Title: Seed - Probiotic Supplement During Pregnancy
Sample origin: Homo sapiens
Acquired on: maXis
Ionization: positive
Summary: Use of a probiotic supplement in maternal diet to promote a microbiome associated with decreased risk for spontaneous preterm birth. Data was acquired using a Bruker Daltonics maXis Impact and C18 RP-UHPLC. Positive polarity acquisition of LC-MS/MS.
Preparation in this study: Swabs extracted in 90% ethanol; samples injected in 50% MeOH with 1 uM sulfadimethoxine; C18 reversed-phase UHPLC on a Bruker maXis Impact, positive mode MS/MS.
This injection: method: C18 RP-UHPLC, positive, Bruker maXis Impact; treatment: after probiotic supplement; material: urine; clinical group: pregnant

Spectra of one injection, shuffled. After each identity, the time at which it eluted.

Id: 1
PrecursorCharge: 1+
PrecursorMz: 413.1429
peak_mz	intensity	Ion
120.066	43	C4H10NO3+
136.063	999
137.064	78
162.042	799
163.045	90
177.055	47
239.062	20
257.072	35
281.100	287
282.104	57
END
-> Neutral formula C15H20N6O8 ([M+H]+); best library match N6-Threonylcarbamoyladenosine, SMILES CC(O)C(NC(=O)Nc1ncnc2c1ncn2C1OC(CO)C(O)C1O)C(=O)O. tR 2.3 min.

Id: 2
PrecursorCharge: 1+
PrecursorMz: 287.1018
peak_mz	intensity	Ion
91.055	158	C7H7+ benzyl/tropylium
92.057	44
97.995	31
121.990	36
123.054	218	C4H8N2NaO+
124.008	67
124.039	108
142.023	43
151.049	291	C5H8N2NaO2+
152.033	322	C5H7NNaO3+
159.044	50
169.059	213	C5H10N2NaO3+
188.042	48
203.035	46
241.094	70	C12H14N2NaO2+ (CH2O2 lost)
242.082	107	C12H13NNaO3+ (CH3NO lost)
243.089	28
259.077	37
260.078	43
270.075	162	C13H13NNaO4+ (NH3 lost)
271.080	41
287.101	999	precursor
END
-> C13H16N2O4, seen as [M+Na]+; assigned to Phenylacetylglutamine, NC(=O)CCC(NC(=O)Cc1ccccc1)C(=O)O. tR 2.0 min.
Possible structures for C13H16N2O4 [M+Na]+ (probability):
Phenylacetylglutamine, NC(=O)CCC(NC(=O)Cc1ccccc1)C(=O)O 0.95
none of these 0.05

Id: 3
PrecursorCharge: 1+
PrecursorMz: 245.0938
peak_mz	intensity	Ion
115.055	162	C9H7+
116.058	22
142.067	161	C10H8N+
170.062	999	C11H8NO+ (C2H5NO2 lost)
171.065	103
END
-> Ion C13H13N2O3+, likely [M+H]+ of C13H12N2O3; structure open. tR 3.4 min.
Possible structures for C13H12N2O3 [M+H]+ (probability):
Indolyl-3-acryloylglycine, O=C(O)CNC(=O)C=Cc1c[nH]c2ccccc12 0.30
2-[3-(1H-indol-2-yl)prop-2-enoylamino]acetic acid, O=C(O)CNC(=O)C=Cc1cc2ccccc2[nH]1 0.18
none of these 0.52

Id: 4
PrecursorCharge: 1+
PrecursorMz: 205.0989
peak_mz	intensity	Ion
91.055	75	C7H7+
115.055	182	C9H7+ (C2H6N2O2 lost)
116.059	37
117.059	138
118.066	999	C8H8N+ (C3H5NO2 lost)
119.070	72
130.066	153	C9H8N+ indolylmethyl (quinolinium)
131.071	25
132.082	270	C9H10N+ (C2H3NO2 lost)
133.084	23
142.066	217	C10H8N+ (CH5NO2 lost)
143.074	444
144.082	398	C10H10N+ (CH3NO2 lost)
145.085	38
146.061	842	C9H8NO+ (C2H5NO lost)
147.064	68
155.061	37
159.093	119	C10H11N2+ tryptophan immonium
160.077	24
170.061	165	C11H8NO+ (H2O + NH3 lost)
188.072	131	C11H10NO2+ (NH3 lost)
END
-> [M+H]+ of Tryptophan (C11H12N2O2); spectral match. NC(Cc1c[nH]c2ccccc12)C(=O)O. tR 1.0 min.

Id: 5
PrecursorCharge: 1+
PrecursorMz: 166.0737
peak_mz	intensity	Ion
77.039	174
91.056	162
94.041	75	C4H4N3+ (C2H4N2O lost)
95.050	448
96.021	70	C3H2N3O+ (C3H6N2 lost)
96.055	82
103.055	69
105.044	41
107.026	79	C5H3N2O+ (CH5N3 lost)
110.037	144	C4H4N3O+ (C2H4N2 lost)
119.049	140
121.051	75	C5H5N4+ (CH3NO lost)
123.045	110
123.067	57	C5H7N4+ (HNCO lost)
124.051	291	C5H6N3O+ (CH2N2 lost)
126.031	58
135.030	46	C5H3N4O+ (CH5N lost)
141.043	79
148.039	49
149.047	999	C6H5N4O+ (NH3 lost)
150.052	70
166.073	332	precursor
END
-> Ion C6H8N5O+, likely [M+H]+ of C6H7N5O; structure open. tR 0.3 min.

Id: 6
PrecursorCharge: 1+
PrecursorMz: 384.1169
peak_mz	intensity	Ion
136.063	123
148.063	34
162.080	260	C7H8N5+
171.062	45
188.058	130
190.019	33
192.054	190
193.048	47
206.070	98
234.064	136
235.074	25
252.074	999	C9H10N5O4+
253.075	154
384.119	28	precursor
END
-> S-N6-succinyladenosine, C14H17N5O8, [M+H]+, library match (level 2). SMILES O=C(O)CC(Nc1ncnc2c1ncn2C1OC(CO)C(O)C1O)C(=O)O. tR 0.7 min.

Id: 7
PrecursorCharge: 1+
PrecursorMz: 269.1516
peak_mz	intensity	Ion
67.055	43
81.070	107
84.045	218	C4H6NO+
84.960	39
85.030	164	C4H5O2+
95.085	466	C7H11+
119.087	43
123.081	88	C8H11O+
124.039	43
129.068	46	C5H9N2O2+
130.051	999	C5H8NO3+
140.110	67	C8H14NO+
147.078	51	C5H11N2O3+
157.051	54
213.121	45
END
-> Level 3: related to the [M+H]+ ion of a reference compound, CCCC=CC(=O)NC(CCC(N)=O)C(=O)O, with +C2H2 (+26.0157 Da). (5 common, 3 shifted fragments) That gives C13H20N2O4 ([M+H]+). The formula is firmer than the structure. tR 3.2 min.

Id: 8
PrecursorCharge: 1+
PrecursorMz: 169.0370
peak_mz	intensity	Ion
69.009	63	C2HN2O+
70.040	76
85.060	209
96.020	571	C3H2N3O+ (C2H3NO2 lost)
96.069	41
98.036	125	C3H4N3O+ (C2HNO2 lost)
109.077	61
123.031	63	C4H3N4O+ (CH2O2 lost)
124.014	230	C4H2N3O2+ (CH3NO lost)
124.052	49
125.055	76
126.031	444	C4H4N3O2+ (HNCO lost)
127.035	44
141.042	999	C4H5N4O2+ (CO lost)
142.044	66
149.046	47
150.051	202
151.026	122	C5H3N4O2+ (H2O lost)
152.010	684
153.012	64
167.073	100
169.038	422	precursor
END
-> Tentative: Uric acid (C5H4N4O3, [M+H]+), O=c1[nH]c(=O)c2[nH]c(=O)[nH]c2[nH]1, or a close isomer. tR 0.3 min.

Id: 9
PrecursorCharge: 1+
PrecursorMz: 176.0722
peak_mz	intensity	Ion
103.055	153	C8H7+ (C2H3NO2 lost)
104.058	24
130.066	999	C9H8N+ (CH2O2 lost)
131.070	126
END
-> Ion C10H10NO2+, likely [M+H]+ of C10H9NO2; structure open. Class: Indoles and derivatives. tR 3.5 min.
Possible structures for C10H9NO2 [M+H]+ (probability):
Indole-3-acetic acid, O=C(O)Cc1c[nH]c2ccccc12 0.35
none of these 0.65

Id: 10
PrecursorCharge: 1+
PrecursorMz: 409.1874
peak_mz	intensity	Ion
118.065	20
132.083	27
144.081	89	C10H10N+
146.061	321	C9H8NO+
147.064	33
159.093	70	C10H11N2+
170.063	43
188.045	26
188.072	999	C11H10NO2+
189.076	95
205.098	140	C11H13N2O2+
206.102	24
227.078	27
249.066	21
END
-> Ion formula C22H25N4O4+; adduct and structure open. tR 1.0 min.
Possible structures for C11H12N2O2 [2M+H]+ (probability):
Tryptophan, NC(Cc1c[nH]c2ccccc12)C(=O)O 0.30
none of these 0.70

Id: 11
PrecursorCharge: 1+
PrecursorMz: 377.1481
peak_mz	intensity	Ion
107.087	81	C8H11+
121.103	46	C9H13+
131.086	21
134.070	23
141.019	20
149.098	82	C10H13O+
167.087	21
167.109	31
172.088	204	C10H10N3+
173.093	23
198.067	84	C11H8N3O+
200.084	91	C11H10N3O+
216.083	41	C16H10N+
243.089	999
244.094	126
267.092	20
359.135	48	C17H19N4O5+ (H2O lost)
360.148	23
377.148	273	precursor
END
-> C17H20N4O6, seen as [M+H]+; assigned to Riboflavin, Cc1cc2nc3c(=O)[nH]c(=O)nc-3n(CC(O)C(O)C(O)CO)c2cc1C. tR 2.8 min.
Possible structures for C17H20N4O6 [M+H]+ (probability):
Riboflavin, Cc1cc2nc3c(=O)[nH]c(=O)nc-3n(CC(O)C(O)C(O)CO)c2cc1C 0.93
none of these 0.07

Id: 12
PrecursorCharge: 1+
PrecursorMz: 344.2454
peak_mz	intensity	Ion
81.072	103	C6H9+
85.029	999	C4H5O2+
91.055	47	C7H7+
93.072	54	C7H9+
95.086	172	C7H11+
117.074	47
121.103	56	C9H13+
123.081	61	C8H11O+
123.120	132
135.117	116	C10H15+
139.112	63	C9H15O+
141.019	60	C6H5O4+
143.086	60	C11H11+
144.103	226	C7H14NO2+
147.117	127	C11H15+
163.114	195	C11H15O+
165.128	73	C11H17O+
245.073	52
267.075	46
342.227	289
344.246	294	precursor
END
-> Lipid: CAR 11:1;O (C18H33NO5, [M+H]+). tR 3.5 min.

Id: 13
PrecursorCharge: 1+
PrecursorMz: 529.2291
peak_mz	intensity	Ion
84.045	34
91.055	39
101.071	20
129.067	133	C5H9N2O2+
130.051	999	C5H8NO3+
131.054	61
136.077	132	C8H10NO+
147.078	177	C5H11N2O3+
219.114	28
247.110	69	C13H15N2O3+
248.094	117	C13H14NO4+
265.120	530	C13H17N2O4+
266.123	84
287.102	43
END
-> Ion formula C26H33N4O8+; adduct and structure open. Class: Carboxylic acids and derivatives. tR 2.1 min.

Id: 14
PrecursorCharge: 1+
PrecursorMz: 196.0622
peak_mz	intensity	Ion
65.040	72	C5H5+
69.045	23
92.050	33
93.034	145	C6H5O+
94.030	31
98.060	26
107.050	33
111.045	137	C6H7O2+ (C3H3NO2 lost)
112.051	24
120.046	85	C7H6NO+ (C2H4O3 lost)
121.030	999	C7H5O2+ (C2H5NO2 lost)
122.034	69
135.044	31
140.047	654
141.048	35
182.044	97	C8H8NO4+ (CH2 lost)
END
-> Ion formula C9H10NO4+; adduct and structure open. tR 0.9 min.

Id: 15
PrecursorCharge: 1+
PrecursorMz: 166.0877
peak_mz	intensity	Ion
77.039	47
79.055	44	C6H7+ (C3H5NO2 lost)
91.054	67	C7H7+ benzyl/tropylium
93.070	62	C7H9+ (C2H3NO2 lost)
103.055	800	C8H7+ (CH5NO2 lost)
104.058	69
105.045	28
110.036	71
120.082	999	C8H10N+ phenylalanine immonium
121.085	103
END
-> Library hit: Phenylalanine; C9H11NO2; [M+H]+; NC(Cc1ccccc1)C(=O)O. tR 0.5 min.

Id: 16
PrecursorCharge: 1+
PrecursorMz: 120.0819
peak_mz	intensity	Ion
77.039	255	C6H5+ (C2H5N lost)
91.055	484	C7H7+ (CH3N lost)
95.050	54
102.046	43
103.055	999	C8H7+ (NH3 lost)
104.060	79
105.044	71
117.055	38
118.067	47
120.082	132	precursor
END
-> Ion formula C8H10N+; adduct and structure open. tR 0.5 min.

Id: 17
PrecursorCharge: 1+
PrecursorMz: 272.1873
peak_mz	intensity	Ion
83.085	92	C6H11+
85.029	999	C4H5O2+
86.032	30
129.091	60	C7H13O2+
144.105	60	C7H14NO2+
151.011	20
213.114	231	C11H17O4+ (C3H9N lost)
272.187	203	precursor
END
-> Fragments are those of a acylcarnitine. Mass fits CAR 7:1, C14H25NO4, as [M+H]+. tR 3.1 min.

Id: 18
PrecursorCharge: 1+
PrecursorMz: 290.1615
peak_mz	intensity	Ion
83.049	138	C5H7O+
84.083	82
85.029	999	C4H5O2+
86.033	193
98.977	85
101.060	538	C5H9O2+
103.040	123	C4H7O3+
111.045	209	C6H7O2+
129.056	615	C6H9O3+
130.056	80
130.975	57
139.021	44
144.103	223	C7H14NO2+
156.997	139
171.062	114
185.084	49	C9H13O4+
193.052	84
199.008	84
213.078	435	C10H13O5+ (C3H11NO lost)
214.083	48
231.088	185	C10H15O6+ (C3H9N lost)
290.162	572	precursor
END
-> [M+H]+ of CAR 6:1;O2, C13H23NO6 (rule-based lipid annotation). The places of the oxygens and of any double bond are not determined. tR 0.5 min.

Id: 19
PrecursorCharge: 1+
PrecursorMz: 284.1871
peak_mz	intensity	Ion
67.054	44	C5H7+
85.029	999	C4H5O2+
86.032	66
93.071	36
95.049	41	C6H7O+
95.086	143	C7H11+
119.085	53	C9H11+
123.081	87	C8H11O+
144.103	113	C7H14NO2+
159.119	37
197.081	77	C10H13O4+ (C5H13N lost)
201.165	32
225.113	94	C12H17O4+ (C3H9N lost)
284.186	143	precursor
END
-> Lipid: CAR 8:2 (C15H25NO4, [M+H]+). tR 3.3 min.
